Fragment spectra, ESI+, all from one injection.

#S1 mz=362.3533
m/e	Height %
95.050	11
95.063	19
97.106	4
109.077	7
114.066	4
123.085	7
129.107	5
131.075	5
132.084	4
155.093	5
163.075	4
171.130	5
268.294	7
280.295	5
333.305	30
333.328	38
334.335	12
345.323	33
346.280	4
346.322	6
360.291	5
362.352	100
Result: Unassigned. Elutes at 324 s.

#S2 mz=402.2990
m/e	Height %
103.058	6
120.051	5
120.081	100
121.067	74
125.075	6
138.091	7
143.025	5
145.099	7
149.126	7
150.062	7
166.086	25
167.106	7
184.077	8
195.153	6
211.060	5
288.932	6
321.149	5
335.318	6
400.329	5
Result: Ion C25H40NO3+, likely [M+H]+ of C25H39NO3; structure open. Elutes at 425 s.
Peak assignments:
  184.077 C12H10NO+
  167.106 C10H15O2+
  166.086 C9H12NO2+
  138.091 C8H12NO+
  121.067 C8H9O+
  120.081 C8H10N+

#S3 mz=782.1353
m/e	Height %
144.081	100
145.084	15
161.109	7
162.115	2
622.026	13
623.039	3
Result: Not annotated. Elutes at 75 s.

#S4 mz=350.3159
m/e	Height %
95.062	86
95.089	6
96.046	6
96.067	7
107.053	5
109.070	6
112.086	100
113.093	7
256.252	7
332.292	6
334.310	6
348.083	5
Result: Ion C21H40N3O+, likely [M+H]+ of C21H39N3O; structure open. Likely class: Fatty Acyls. Elutes at 338 s.
Peak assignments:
  112.086 C5H10N3+
  96.046 C5H6NO+
  95.062 C5H7N2+

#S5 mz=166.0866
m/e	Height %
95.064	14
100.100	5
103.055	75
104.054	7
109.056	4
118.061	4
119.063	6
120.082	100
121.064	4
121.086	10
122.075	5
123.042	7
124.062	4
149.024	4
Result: Ion C9H12NO2+, likely [M+H]+ of C9H11NO2; structure open. Elutes at 21 s.
Possible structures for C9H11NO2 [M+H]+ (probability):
  23% Phenylalanine, NC(Cc1ccccc1)C(=O)O
  8% Atrolactamide, CC(O)(C(N)=O)c1ccccc1
  69% something else
Peak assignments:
  121.064 C8H9O+ (loss of CH3NO)
  120.082 C8H10N+ (loss of CH2O2)
  103.055 C8H7+ (loss of CH5NO2)

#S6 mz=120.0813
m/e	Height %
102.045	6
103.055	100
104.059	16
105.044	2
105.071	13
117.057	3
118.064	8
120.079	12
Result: The ion is C8H10N+. Elutes at 33 s.
Peak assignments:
  103.055 C8H7+ (loss of NH3)

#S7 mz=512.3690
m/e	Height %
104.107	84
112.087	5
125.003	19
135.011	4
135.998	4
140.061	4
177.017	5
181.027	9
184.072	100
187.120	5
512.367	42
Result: The ion is C25H55NO7P+. Likely class: Glycerophospholipids. Elutes at 350 s.
Peak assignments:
  512.367 precursor
  177.017 C2H10O7P+
  104.107 C5H14NO+

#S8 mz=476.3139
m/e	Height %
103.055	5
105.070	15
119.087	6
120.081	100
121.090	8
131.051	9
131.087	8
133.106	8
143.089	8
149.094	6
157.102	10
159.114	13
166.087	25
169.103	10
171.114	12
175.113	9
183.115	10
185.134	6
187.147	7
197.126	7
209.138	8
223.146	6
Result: C31H41NO3, [M+H]+: FA 22:6 amide of phenylalanine or an isomer (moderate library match). Double-bond position and branching are not determined. Belongs to N-acyl amide. Elutes at 433 s.
Peak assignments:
  185.134 C14H17+
  169.103 C13H13+
  166.087 C9H12NO2+
  157.102 C12H13+
  131.087 C10H11+
  120.081 C8H10N+
  119.087 C9H11+
  105.070 C8H9+
  103.055 C8H7+

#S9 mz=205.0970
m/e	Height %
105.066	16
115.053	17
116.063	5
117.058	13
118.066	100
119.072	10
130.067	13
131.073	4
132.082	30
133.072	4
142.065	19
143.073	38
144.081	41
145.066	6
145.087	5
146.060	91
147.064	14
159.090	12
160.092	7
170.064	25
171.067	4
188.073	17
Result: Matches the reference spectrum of Tryptophan. Formula C11H12N2O2, ion [M+H]+, structure c1ccc2[nH]cc(CC(N)C(=O)O)c2c1. (Organoheterocyclic compounds > Indoles and derivatives). Elutes at 38 s.
Peak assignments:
  146.060 C9H8NO+ (loss of C2H5NO)
  144.081 C10H10N+ (loss of CH3NO2)
  142.065 C10H8N+ (loss of CH5NO2)
  132.082 C9H10N+ (loss of C2H3NO2)
  130.067 C9H8N+ indolylmethyl (quinolinium)
  118.066 C8H8N+ (loss of C3H5NO2)
  115.053 C9H7+ (loss of C2H6N2O2)

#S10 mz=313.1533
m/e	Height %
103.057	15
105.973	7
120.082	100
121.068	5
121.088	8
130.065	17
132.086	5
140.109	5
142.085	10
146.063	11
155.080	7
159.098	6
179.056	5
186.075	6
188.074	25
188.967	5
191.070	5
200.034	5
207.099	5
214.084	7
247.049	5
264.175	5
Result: Ion C18H21N2O3+, likely [M+H]+ of C18H20N2O3; structure open. Likely class: Carboxylic acids and derivatives. Elutes at 181 s.
Possible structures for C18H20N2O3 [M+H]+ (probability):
  34% Phe-Phe, NC(Cc1ccccc1)C(=O)NC(Cc1ccccc1)C(=O)O
  66% something else
Peak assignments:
  200.034 C11H6NO3+ (loss of C7H15N)
  191.070 C11H11O3+ (loss of C7H10N2)
  130.065 C9H8N+ (loss of C9H13NO3)
  120.082 C8H10N+ (loss of C10H11NO3)

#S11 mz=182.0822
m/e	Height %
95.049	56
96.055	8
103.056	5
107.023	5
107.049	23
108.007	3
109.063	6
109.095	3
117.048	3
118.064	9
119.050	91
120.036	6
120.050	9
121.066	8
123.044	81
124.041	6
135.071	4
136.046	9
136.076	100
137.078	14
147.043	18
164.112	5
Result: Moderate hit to Tyrosine, c1cc(CC(N)C(=O)O)ccc1O; C9H11NO3 as [M+H]+. The formula is firmer than the structure. Ambiguous: o-Tyrosine (NC(Cc1ccccc1O)C(=O)O) fits too. (Organic acids and derivatives > Carboxylic acids and derivatives). Elutes at 23 s.
Peak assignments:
  136.076 C8H10NO+ (loss of CH2O2)
  123.044 C7H7O2+ (loss of C2H5NO)
  121.066 C8H9O+ (loss of CH3NO2)
  119.050 C8H7O+ (loss of CH5NO2)
  107.049 C7H7O+ (loss of C2H5NO2)
  95.049 C6H7O+ (loss of C3H5NO2)

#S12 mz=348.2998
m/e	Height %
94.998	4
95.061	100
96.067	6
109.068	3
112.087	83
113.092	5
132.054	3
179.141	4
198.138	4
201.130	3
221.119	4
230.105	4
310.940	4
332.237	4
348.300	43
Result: Ion C21H38N3O+, likely [M+H]+ of C21H37N3O; structure open. Likely class: Fatty Acyls. Elutes at 320 s.
Peak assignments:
  348.300 precursor
  112.087 C5H10N3+
  95.061 C5H7N2+

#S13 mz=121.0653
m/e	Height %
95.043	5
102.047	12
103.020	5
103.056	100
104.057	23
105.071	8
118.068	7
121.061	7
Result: The ion is C8H9O+. Elutes at 24 s.
Peak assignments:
  103.056 C8H7+ (loss of H2O)

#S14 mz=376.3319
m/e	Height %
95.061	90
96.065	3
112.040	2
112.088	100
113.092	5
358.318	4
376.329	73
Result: The ion is C23H42N3O+. Likely class: Fatty Acyls. Elutes at 343 s.
Peak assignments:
  376.329 precursor
  112.088 C5H10N3+
  95.061 C5H7N2+

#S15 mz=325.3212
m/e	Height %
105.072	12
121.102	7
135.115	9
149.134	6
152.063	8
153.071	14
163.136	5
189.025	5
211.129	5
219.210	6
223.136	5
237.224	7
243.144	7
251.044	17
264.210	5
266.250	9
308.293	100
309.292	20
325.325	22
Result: [M+H]+ of C20H40N2O. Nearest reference: FA 16:1 amide of putrescine; the fit is partial. Double-bond position and branching are not determined. (N-acyl amide). Elutes at 317 s.
Peak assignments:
  325.325 precursor
  308.293 C20H38NO+ (loss of NH3)
  266.250 C17H32NO+ (loss of C3H9N)
  237.224 C16H29O+ (loss of C4H12N2)
  149.134 C11H17+ (loss of C9H24N2O)
  121.102 C9H13+

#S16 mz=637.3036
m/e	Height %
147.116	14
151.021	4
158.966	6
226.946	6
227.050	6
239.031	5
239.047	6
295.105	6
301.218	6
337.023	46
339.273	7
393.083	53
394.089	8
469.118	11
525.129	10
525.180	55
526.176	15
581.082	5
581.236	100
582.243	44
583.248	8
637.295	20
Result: Formula only (level 4): C23H46N6O13, [M+Na]+. Elutes at 451 s.
Peak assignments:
  581.236 C19H38N6NaO13+ (loss of C4H8)
  525.180 C15H30N6NaO13+ (loss of C8H16)
  469.118 C11H22N6NaO13+ (loss of C12H24)

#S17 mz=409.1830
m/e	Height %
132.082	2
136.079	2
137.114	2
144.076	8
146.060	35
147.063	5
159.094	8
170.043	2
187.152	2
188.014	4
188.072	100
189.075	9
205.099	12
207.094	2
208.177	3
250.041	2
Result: The ion is C22H25N4O4+. Likely class: Indoles and derivatives. Elutes at 55 s.
Possible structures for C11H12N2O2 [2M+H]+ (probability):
  30% Tryptophan, NC(Cc1c[nH]c2ccccc12)C(=O)O
  70% something else
Peak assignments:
  205.099 C11H13N2O2+
  188.072 C11H10NO2+
  146.060 C9H8NO+
  144.076 C5H10N3O2+

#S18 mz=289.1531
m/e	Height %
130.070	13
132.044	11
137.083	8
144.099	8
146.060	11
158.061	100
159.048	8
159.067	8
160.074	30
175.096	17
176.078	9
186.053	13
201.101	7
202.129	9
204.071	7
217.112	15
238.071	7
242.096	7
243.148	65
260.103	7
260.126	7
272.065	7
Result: Ion C16H21N2O3+, likely [M+H]+ of C16H20N2O3; structure open. Elutes at 173 s.
Peak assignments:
  243.148 C15H19N2O+ (loss of CH2O2)
  201.101 C12H13N2O+ (loss of C4H8O2)
  158.061 C10H8NO+ (loss of C6H13NO2)
  146.060 C9H8NO+ (loss of C7H13NO2)
  132.044 C8H6NO+ (loss of C8H15NO2)

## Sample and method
Source given for the study: animalia
Mass spectrometer: maXis
Preparation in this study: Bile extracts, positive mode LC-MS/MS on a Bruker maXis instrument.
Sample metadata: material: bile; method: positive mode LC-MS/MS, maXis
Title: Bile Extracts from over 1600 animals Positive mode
